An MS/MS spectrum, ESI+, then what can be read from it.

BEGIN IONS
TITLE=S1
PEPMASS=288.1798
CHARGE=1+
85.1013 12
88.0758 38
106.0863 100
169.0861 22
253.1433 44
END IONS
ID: The ion is C14H26NO5+. Confidence 0.95. RT 242 s.
Peak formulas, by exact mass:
253.1433 = C14H21O4+ loss of H2O + NH3
169.0861 = C9H13O3+
85.1013 = C6H13+

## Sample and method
Sample origin: Homo sapiens
MS platform: Q Exactive
This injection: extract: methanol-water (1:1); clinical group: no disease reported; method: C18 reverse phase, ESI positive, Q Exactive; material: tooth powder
Project: phase2 1000 teeth
MassIVE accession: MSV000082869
